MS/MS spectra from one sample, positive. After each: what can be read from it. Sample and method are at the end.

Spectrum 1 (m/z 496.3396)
86.0964 (2207) "C5H12N+"; 104.1070 (5703) "C5H14NO+"; 105.1103 (352); 124.9999 (1936) "C2H6O4P+"
166.0629 (614) "C5H13NO3P+"; 184.0736 (9360); 185.0768 (683); 313.2740 (435) "C19H37O3+"
478.3288 (405) "C24H49NO6P+ (H2O lost)"; 496.3394 (10000) "precursor"
Best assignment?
lysophosphatidylcholine; LPC 16:0; C24H50NO7P; [M+H]+. It comes off at 705 s.

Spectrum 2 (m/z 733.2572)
90.0550 (610) "C3H8NO2+"; 116.0708 (315); 160.0426 (6177) "C6H10NO2S+"; 176.0703 (290)
200.0376 (330); 208.0970 (989) "C11H14NO3+"; 217.0644 (1775); 220.0432 (607) "C11H10NO2S+"
232.0644 (378); 234.0586 (392); 335.1063 (1920); 367.1319 (10000)
Which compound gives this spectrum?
Composition C34H45N4O10S2+; not identified further. Likely class: Carboxylic acids and derivatives. Estimated probability 0.97. It comes off at 392 s.

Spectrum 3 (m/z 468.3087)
86.0964 (2155) "C5H12N+"; 104.1070 (5762) "C5H14NO+"; 125.0000 (1775) "C2H6O4P+"; 166.0632 (416) "C5H13NO3P+"
184.0736 (10000); 185.0768 (601); 285.2429 (344); 450.2988 (219)
468.3082 (5439) "precursor"
Which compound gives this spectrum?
LPC 14:0, C22H46NO7P, [M+H]+; lysophosphatidylcholine by its class-specific fragments. It comes off at 632 s.

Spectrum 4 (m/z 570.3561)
86.0965 (1709) "C5H12N+"; 104.1071 (4600) "C5H14NO+"; 105.1102 (212); 125.0000 (1158) "C2H6O4P+"
166.0632 (357); 184.0736 (10000); 185.0769 (579); 570.3541 (3721) "precursor"
Best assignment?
Lipid: LPC 22:5 (C30H52NO7P, [M+H]+). The chain is known only by its carbons and double bonds. It comes off at 702 s.

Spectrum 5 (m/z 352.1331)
91.0542 (1488) "C7H7+ benzyl/tropylium"; 98.0237 (489) "C4H4NO2+"; 114.0372 (3926) "C5H8NS+"; 141.0706 (495)
160.0427 (10000) "C6H10NO2S+"; 176.0709 (7939) "C10H10NO2+"; 189.0698 (752); 261.0222 (851)
273.0914 (768); 335.1056 (1125)
What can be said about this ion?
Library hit: Penicillin G; C16H18N2O4S; [M+NH4]+; O=C(O)C1N2C(=O)C(NC(=O)Cc3ccccc3)C2SC1(C)C. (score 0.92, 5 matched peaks). It comes off at 377 s.

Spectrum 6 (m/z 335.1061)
87.0263 (631) "C4H7S+"; 91.0540 (2717) "C7H7+ benzyl/tropylium"; 98.0237 (996) "C4H4NO2+"; 114.0371 (6016) "C5H8NS+"
115.0401 (391); 116.0708 (236); 142.0320 (336) "C6H8NOS+"; 160.0427 (10000) "C6H10NO2S+"
176.0707 (8716) "C10H10NO2+"; 189.0693 (1037); 202.0332 (257); 217.0645 (976)
220.0430 (649); 335.1065 (558) "precursor"
Identity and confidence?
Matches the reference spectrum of Penicillin G. Formula C16H18N2O4S, ion [M+H]+, structure CC1(C)SC2C(NC(=O)Cc3ccccc3)C(=O)N2C1C(=O)O. Belongs to Organic acids and derivatives / Carboxylic acids and derivatives. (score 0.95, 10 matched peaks). It comes off at 382 s.

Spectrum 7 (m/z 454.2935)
71.0854 (470) "C5H11+"; 85.1012 (765) "C6H13+"; 98.9841 (622) "H4O4P+"; 109.1015 (425) "C8H13+"
155.0109 (323); 216.0637 (529) "C5H15NO6P+"; 282.2795 (1606) "C18H36NO+"; 313.2737 (10000) "C19H37O3+"
393.2394 (608) "C19H38O6P+ (C2H7NO lost)"; 436.2816 (1519) "C21H43NO6P+ (H2O lost)"; 454.2924 (2991) "precursor"
Which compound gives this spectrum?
LPE 16:0, C21H44NO7P, [M+H]+; lysophosphatidylethanolamine by its class-specific fragments. It comes off at 698 s.

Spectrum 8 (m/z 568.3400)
86.0965 (1647) "C5H12N+"; 104.1070 (5146) "C5H14NO+"; 124.9997 (1354) "C2H6O4P+"; 184.0734 (10000)
568.3388 (5815) "precursor"
Which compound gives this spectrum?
Fragments are those of a lysophosphatidylcholine. Mass fits LPC 22:6, C30H50NO7P, as [M+H]+. It comes off at 683 s.

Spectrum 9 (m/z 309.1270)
70.0648 (220); 91.0541 (4116) "C7H7+"; 100.0393 (2284) "C4H6NO2+"; 102.0369 (539) "C4H8NS+"
108.0446 (318); 113.0299 (283); 128.0529 (10000) "C6H10NS+"; 136.0757 (1201) "C8H10NO+"
146.0637 (452) "C6H12NOS+"; 156.0773 (344); 174.0586 (5835) "C7H12NO2S+"; 177.1026 (987) "C10H13N2O+"
263.1214 (966) "C14H19N2OS+ (CH2O2 lost)"; 309.1269 (9014) "precursor"
Which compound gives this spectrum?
Composition C15H21N2O3S+; not identified further. Likely class: Carboxylic acids and derivatives. Estimated probability 1.00. It comes off at 293 s.

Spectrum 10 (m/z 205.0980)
91.0543 (787) "C7H7+"; 115.0546 (1301) "C9H7+ (C2H6N2O2 lost)"; 117.0581 (810); 118.0656 (7710) "C8H8N+ (*c1c[nH]c2ccccc12)"
130.0655 (922) "C9H8N+ indolylmethyl (quinolinium)"; 132.0812 (1918) "C9H10N+ (*Cc1c[nH]c2ccccc12)"; 143.0733 (2494) "C10H9N+•"; 144.0813 (2377) "C10H10N+ (CH3NO2 lost)"
146.0604 (4910) "C9H8NO+ (C2H5NO lost)"; 159.0924 (1007) "C10H11N2+ tryptophan immonium"; 170.0606 (912) "C11H8NO+ (H2O + NH3 lost)"; 188.0710 (10000) "C11H10NO2+ (NH3 lost)"
What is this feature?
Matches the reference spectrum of Tryptophan. Formula C11H12N2O2, ion [M+H]+, structure NC(Cc1c[nH]c2ccccc12)C(=O)O. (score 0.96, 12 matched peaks). It comes off at 70 s.

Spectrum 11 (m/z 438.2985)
84.0807 (859) "C5H10N+"; 97.1014 (229) "C7H13+"; 98.9843 (594) "H4O4P+"; 155.0109 (880) "C3H8O5P+"
266.2845 (6465) "C18H36N+"; 284.2953 (1919) "C18H38NO+"; 420.2884 (806); 438.2976 (10000) "precursor"
What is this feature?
C21H44NO6P, seen as [M+H]+: LPE O-16:1. Belongs to ether lysophosphatidylethanolamine. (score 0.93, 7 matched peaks). It comes off at 719 s.

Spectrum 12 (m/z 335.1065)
81.0447 (307) "C4H5N2+"; 86.0058 (76); 91.0542 (1534) "C7H7+"; 95.0728 (79)
99.0263 (177); 100.0394 (287); 102.0375 (53); 114.0372 (524) "C5H8NS+"
116.0499 (90); 126.0373 (381); 128.0530 (1768) "C6H10NS+"; 130.0655 (204)
144.0294 (88); 154.0320 (111); 159.0920 (1342) "C10H11N2+"; 162.0383 (83)
173.0508 (598); 174.0569 (164); 176.0711 (992) "C10H10NO2+"; 190.0563 (453)
200.0385 (98); 216.0878 (86); 243.0956 (517); 245.1110 (203)
261.0871 (73); 289.1012 (2406) "C15H17N2O2S+ (CH2O2 lost)"; 335.1063 (10000) "precursor"
Which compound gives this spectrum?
[M+H]+ of C16H18N2O4S. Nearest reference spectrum Penicillin G, CC1(C)SC2C(NC(=O)Cc3ccccc3)C(=O)N2C1C(=O)O; the fit is partial, so an isomer is as likely. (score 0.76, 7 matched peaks). It comes off at 232 s.

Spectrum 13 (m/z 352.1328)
91.0541 (1218) "C7H7+ benzyl/tropylium"; 98.0238 (614) "C4H4NO2+"; 114.0372 (3909) "C5H8NS+"; 115.0401 (261)
142.0323 (218); 160.0428 (10000) "C6H10NO2S+"; 176.0708 (8066) "C10H10NO2+"; 189.0696 (800)
335.1068 (1183)
Best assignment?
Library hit: Penicillin G; C16H18N2O4S; [M+NH4]+; CC1(C)SC2C(NC(=O)Cc3ccccc3)C(=O)N2C1C(=O)O. Class: Carboxylic acids and derivatives. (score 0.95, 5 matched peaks). It comes off at 407 s.

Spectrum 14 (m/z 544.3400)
86.0964 (2068) "C5H12N+"; 104.1070 (5190) "C5H14NO+"; 105.1105 (284); 124.9999 (1456) "C2H6O4P+"
166.0628 (390); 184.0736 (10000); 185.0767 (549); 544.3391 (4800) "precursor"
Which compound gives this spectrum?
LPC 20:4, C28H50NO7P, [M+H]+; lysophosphatidylcholine by its class-specific fragments. It comes off at 683 s.

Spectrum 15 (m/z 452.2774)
83.0859 (645) "C6H11+"; 95.0860 (685) "C7H11+"; 104.1075 (571); 121.1019 (434) "C9H13+"
135.1168 (441) "C10H15+"; 155.0113 (490) "C3H8O5P+"; 216.0638 (748) "C5H15NO6P+"; 280.2643 (1422) "C18H34NO+"
311.2586 (10000) "C19H35O3+"; 434.2651 (2081); 452.2767 (4468) "precursor"
What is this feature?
Level 3: LPE 16:1 | C21H42NO7P | [M+H]+. It comes off at 649 s.

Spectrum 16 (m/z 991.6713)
104.1070 (6187) "C5H14NO+"; 184.0735 (8057); 258.1102 (244); 478.3294 (848) "C24H49NO6P+"
496.3399 (10000) "C24H51NO7P+"; 991.6696 (6909) "precursor"
Identity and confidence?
Composition C48H101N2O14P2+; not identified further. Likely class: Glycerophospholipids. Estimated probability 0.99. It comes off at 705 s.

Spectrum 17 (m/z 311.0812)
92.0495 (2472) "C6H6N+ (*c1ccc(N)cc1)"; 108.0447 (3625) "C6H6NO+"; 127.0504 (296) "C5H7N2O2+"; 154.0612 (599) "C6H8N3O2+ (*Nc1cc(OC)nc(OC)n1)"
156.0771 (5298) "C6H10N3O2+ (*Nc1cc(OC)nc(OC)n1)"; 173.0589 (522); 311.0811 (10000) "precursor"
Identity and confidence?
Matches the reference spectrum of Sulfadimethoxine. Formula C12H14N4O4S, ion [M+H]+, structure COc1cc(NS(=O)(=O)c2ccc(N)cc2)nc(OC)n1. Compound class: Benzenoids > Benzene and substituted derivatives. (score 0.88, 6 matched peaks). It comes off at 363 s.

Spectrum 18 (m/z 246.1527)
81.0697 (1825) "C6H9+"; 87.0258 (1175) "C4H7S+"; 95.0857 (423) "C7H11+"; 142.1588 (2886) "C9H20N+"
229.1262 (3103) "C12H21O2S+ (NH3 lost)"; 246.1527 (10000) "precursor"
What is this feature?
C12H24NO2S+; most likely C12H23NO2S as [M+H]+. No structure assigned. Estimated probability 0.91. It comes off at 464 s.

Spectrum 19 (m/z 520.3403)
86.0963 (1815) "C5H12N+"; 104.1070 (5146) "C5H14NO+"; 124.9999 (1388) "C2H6O4P+"; 166.0633 (370)
184.0736 (10000); 185.0768 (551); 520.3394 (4492) "precursor"
Annotation?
Fragments are those of a lysophosphatidylcholine. Mass fits LPC 18:2, C26H50NO7P, as [M+H]+. It comes off at 680 s.

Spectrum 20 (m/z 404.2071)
69.0333 (581) "C4H5O+"; 85.0280 (492) "C4H5O2+"; 93.0701 (1704) "C7H9+"; 99.0442 (235)
105.0700 (10000) "C8H9+"; 121.0649 (4985) "C8H9O+"; 267.1231 (1168) "C14H19O5+"; 387.1800 (1444) "C22H27O6+ (NH3 lost)"
Which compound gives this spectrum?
C22H30NO6+; most likely C22H26O6 as [M+NH4]+. No structure assigned. Estimated probability 0.96. It comes off at 543 s.
Chance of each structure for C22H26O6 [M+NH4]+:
- 47% Cc1ccc(C2OC3COC(c4ccc(C)cc4)OC3C(C(O)CO)O2)cc1
- 6% Cc1cccc(C2OC3COC(c4cccc(C)c4)OC3C(C(O)CO)O2)c1
- 5% Cc1ccccc1C1OC2COC(c3ccccc3C)OC2C(C(O)CO)O1
- 4% Cc1ccc(C2OCC(C3OC(c4ccc(C)cc4)OC3C(O)CO)O2)cc1
- 38% other

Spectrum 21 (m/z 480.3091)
69.0698 (426) "C5H9+"; 83.0854 (1038) "C6H11+"; 95.0854 (1193) "C7H11+"; 97.1011 (815) "C7H13+"
109.1012 (660) "C8H13+"; 121.1011 (439) "C9H13+"; 135.1171 (500) "C10H15+"; 155.0108 (558) "C3H8O5P+"
216.0634 (613) "C5H15NO6P+"; 308.2950 (1692) "C20H38NO+"; 339.2894 (10000) "C21H39O3+"; 419.2562 (660) "C21H40O6P+ (C2H7NO lost)"
462.2976 (2085) "C23H45NO6P+ (H2O lost)"; 480.3082 (5415) "precursor"
What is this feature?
LPE 18:1, C23H46NO7P, [M+H]+; lysophosphatidylethanolamine by its class-specific fragments. The chain is known only by its carbons and double bonds. It comes off at 718 s.

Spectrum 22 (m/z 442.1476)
120.0444 (3071) "C7H6NO+"; 176.0570 (3513) "C7H6N5O+ (*Cc1cnc2[nH]c(N)nc(=O)c2n1)"; 295.0942 (10000) "C14H11N6O2+ (*C(=O)c1ccc(NCc2cnc3[nH]c(N)nc(=O)c3n2)cc1)"; 313.1049 (327)
Annotation?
Best structure, with high confidence: folic acid, Nc1nc(=O)c2nc(CNc3ccc(C(=O)NC(CCC(=O)O)C(=O)O)cc3)cnc2[nH]1 (C19H19N7O6, [M+H]+). Likely class: Carboxylic acids and derivatives. Estimated probability 0.98. It comes off at 213 s.
Chance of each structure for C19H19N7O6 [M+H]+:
- 98% folic acid, Nc1nc(=O)c2nc(CNc3ccc(C(=O)NC(CCC(=O)O)C(=O)O)cc3)cnc2[nH]1
- 2% other

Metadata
Organism: Mus musculus
Instrument: impact II
Preparation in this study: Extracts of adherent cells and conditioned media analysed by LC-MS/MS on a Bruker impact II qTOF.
Run details: material: cells; strain: RAW264.7; treatment: exposed to B. thailandensis; dose: MOI 200; time: 3 h post exposure
Study: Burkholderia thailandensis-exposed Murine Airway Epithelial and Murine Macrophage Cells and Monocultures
